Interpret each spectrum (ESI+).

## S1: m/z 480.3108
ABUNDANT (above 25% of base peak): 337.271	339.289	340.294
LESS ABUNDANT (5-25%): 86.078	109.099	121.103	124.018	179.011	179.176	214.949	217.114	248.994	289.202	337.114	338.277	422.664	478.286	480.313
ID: Fragments are those of a lysophosphatidylethanolamine. Mass fits LPE 18:1, C23H46NO7P, as [M+H]+. RT = 5.4 min.
Assigned peaks: 480.313: C23H47NO7P+ precursor; 339.289: C21H39O3+; 179.011: C5H8O5P+

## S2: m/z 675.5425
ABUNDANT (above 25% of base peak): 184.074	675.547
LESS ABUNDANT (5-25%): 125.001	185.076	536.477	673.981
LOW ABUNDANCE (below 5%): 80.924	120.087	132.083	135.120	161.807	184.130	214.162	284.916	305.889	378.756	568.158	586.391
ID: sphingomyelin; SM 32:1;O2; C37H75N2O6P; [M+H]+. RT = 5.5 min.
Assigned peaks: 675.547: C37H76N2O6P+ precursor; 536.477: C30H67NO4P+; 184.074: C5H15NO4P+; 125.001: C2H6O4P+

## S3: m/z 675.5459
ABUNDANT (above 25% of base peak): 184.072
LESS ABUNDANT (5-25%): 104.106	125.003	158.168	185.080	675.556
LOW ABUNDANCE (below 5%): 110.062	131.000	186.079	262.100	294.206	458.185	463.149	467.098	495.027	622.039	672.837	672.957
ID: Lipid: SM 32:1;O2 (C37H75N2O6P, [M+H]+). Sum composition; the individual chains are not resolved. RT = 5.6 min.
Assigned peaks: 184.072: C5H15NO4P+; 104.106: C5H14NO+

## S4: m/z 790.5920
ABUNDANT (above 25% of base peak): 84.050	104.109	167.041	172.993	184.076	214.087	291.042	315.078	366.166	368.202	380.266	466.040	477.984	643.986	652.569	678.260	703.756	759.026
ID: No annotation. RT = 5.7 min

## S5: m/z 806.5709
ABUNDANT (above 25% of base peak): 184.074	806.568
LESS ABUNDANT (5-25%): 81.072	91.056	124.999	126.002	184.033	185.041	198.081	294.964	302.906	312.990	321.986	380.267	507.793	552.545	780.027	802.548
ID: Fragments are those of a phosphatidylcholine. Mass fits PC 38:6, C46H80NO8P, as [M+H]+. RT = 6.6 min.
Assigned peaks: 806.568: C46H81NO8P+ precursor; 184.074: C5H15NO4P+; 124.999: C2H6O4P+

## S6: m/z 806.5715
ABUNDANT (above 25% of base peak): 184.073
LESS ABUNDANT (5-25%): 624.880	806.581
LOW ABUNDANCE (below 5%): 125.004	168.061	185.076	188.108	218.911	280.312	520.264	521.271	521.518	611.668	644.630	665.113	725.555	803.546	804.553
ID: PC 38:6, C46H80NO8P, [M+H]+; phosphatidylcholine by its class-specific fragments. RT = 6.9 min.
Assigned peaks: 184.073: C5H15NO4P+

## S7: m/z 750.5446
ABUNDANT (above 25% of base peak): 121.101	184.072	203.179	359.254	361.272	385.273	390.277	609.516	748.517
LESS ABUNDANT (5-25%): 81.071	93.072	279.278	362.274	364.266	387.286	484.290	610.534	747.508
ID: The ion is C43H77NO7P+. Class: Glycerophospholipids. RT = 7.0 min.
Assigned peaks: 610.534: C37H73NO3P+; 364.266: C25H34NO+; 361.272: C23H37O3+; 203.179: C15H23+; 184.072: C5H15NO4P+; 121.101: C9H13+; 81.071: C6H9+

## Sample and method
Mass spectrometer: impact
This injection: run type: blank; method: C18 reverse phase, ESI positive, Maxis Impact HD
Dataset: Malawi Legume Study
Repository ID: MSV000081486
